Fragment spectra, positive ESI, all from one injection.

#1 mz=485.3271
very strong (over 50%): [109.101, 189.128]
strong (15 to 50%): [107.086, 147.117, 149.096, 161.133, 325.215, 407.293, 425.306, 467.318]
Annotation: Composition C30H45O5+; not identified further. Class: Steroids and steroid derivatives. Estimated probability 1.00. tR 4.1 min.
Peaks:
- 107.086 C8H11+
- 109.101 C8H13+
- 147.117 C11H15+
- 149.096 C10H13O+
- 161.133 C12H17+
- 189.128 C13H17O+
- 325.215 C22H29O2+
- 407.293 C28H39O2+ (loss of C2H6O3)
- 425.306 C28H41O3+ (loss of C2H4O2)

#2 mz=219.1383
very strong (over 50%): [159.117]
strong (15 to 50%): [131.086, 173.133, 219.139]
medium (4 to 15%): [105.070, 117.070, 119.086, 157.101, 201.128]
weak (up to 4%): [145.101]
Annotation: Ion formula probably C14H19O2+. May be an in-source fragment. Estimated probability 0.86. tR 4.1 min.
Peaks:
- 105.070 C8H9+
- 117.070 C9H9+
- 119.086 C9H11+
- 131.086 C10H11+ (loss of C4H8O2)
- 157.101 C12H13+ (loss of C2H6O2)
- 159.117 C12H15+ (loss of C2H4O2)
- 173.133 C13H17+ (loss of CH2O2)
- 201.128 C14H17O+ (loss of H2O)
- 219.139 C14H19O2+ precursor

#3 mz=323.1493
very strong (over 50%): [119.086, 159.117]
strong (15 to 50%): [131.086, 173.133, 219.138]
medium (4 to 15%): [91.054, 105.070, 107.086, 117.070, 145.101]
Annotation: C17H23O6+; most likely C17H22O6 as [M+H]+. No structure assigned. Estimated probability 0.77. tR 4.1 min.
Peaks:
- 91.054 C7H7+
- 105.070 C8H9+
- 107.086 C8H11+
- 117.070 C9H9+
- 119.086 C9H11+
- 131.086 C10H11+
- 145.101 C11H13+
- 159.117 C12H15+
- 173.133 C13H17+
- 219.138 C14H19O2+

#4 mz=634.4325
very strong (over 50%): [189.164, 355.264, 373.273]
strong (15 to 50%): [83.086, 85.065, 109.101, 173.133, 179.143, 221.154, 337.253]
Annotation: Composition C36H60NO8+; not identified further. Estimated probability 0.91. tR 4.7 min.
Peaks:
- 83.086 C6H11+
- 85.065 C5H9O+
- 109.101 C8H13+
- 173.133 C13H17+
- 179.143 C12H19O+
- 189.164 C14H21+
- 221.154 C14H21O2+
- 337.253 C24H33O+
- 355.264 C24H35O2+
- 373.273 C24H37O3+

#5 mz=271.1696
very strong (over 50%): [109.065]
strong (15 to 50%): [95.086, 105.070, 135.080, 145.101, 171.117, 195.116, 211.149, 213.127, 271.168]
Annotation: Composition C18H23O2+; not identified further. Estimated probability 0.99. tR 5.0 min.
Peaks:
- 95.086 C7H11+
- 105.070 C8H9+
- 109.065 C7H9O+
- 135.080 C9H11O+
- 145.101 C11H13+
- 171.117 C13H15+
- 195.116 C15H15+ (loss of C3H8O2)
- 211.149 C16H19+ (loss of C2H4O2)
- 213.127 C15H17O+ (loss of C3H6O)
- 271.168 C18H23O2+ precursor

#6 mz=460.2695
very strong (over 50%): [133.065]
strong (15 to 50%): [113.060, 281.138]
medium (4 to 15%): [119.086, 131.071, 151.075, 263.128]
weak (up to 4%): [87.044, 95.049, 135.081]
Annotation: Ion formula probably C26H38NO6+. Estimated probability 0.84. tR 5.0 min.
Peaks:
- 113.060 C6H9O2+
- 119.086 C9H11+
- 131.071 C6H11O3+
- 133.065 C9H9O+
- 151.075 C9H11O2+
- 263.128 C15H19O4+
- 281.138 C15H21O5+

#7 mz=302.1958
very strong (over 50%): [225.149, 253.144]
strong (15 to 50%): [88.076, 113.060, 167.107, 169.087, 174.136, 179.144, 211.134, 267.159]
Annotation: C15H28NO5+; most likely C15H24O5 as [M+NH4]+. No structure assigned. Estimated probability 0.93. tR 5.0 min.
Peaks:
- 113.060 C6H9O2+
- 167.107 C10H15O2+
- 169.087 C9H13O3+
- 179.144 C12H19O+
- 211.134 C12H19O3+ (loss of C3H9NO2)
- 225.149 C13H21O3+ (loss of C2H7NO2)
- 253.144 C14H21O4+ (loss of CH7NO)
- 267.159 C15H23O4+ (loss of H2O + NH3)

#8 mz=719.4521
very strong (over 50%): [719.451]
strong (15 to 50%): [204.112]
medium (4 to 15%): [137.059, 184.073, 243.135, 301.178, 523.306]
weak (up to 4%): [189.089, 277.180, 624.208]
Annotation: Unassigned. tR 5.1 min.

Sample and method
Organism or sample type: Cucumis melo
Instrument: Q Exactive
Sample metadata: material: leaf 5; treatment: Bacillus FZB42
Data set: bacterized plants
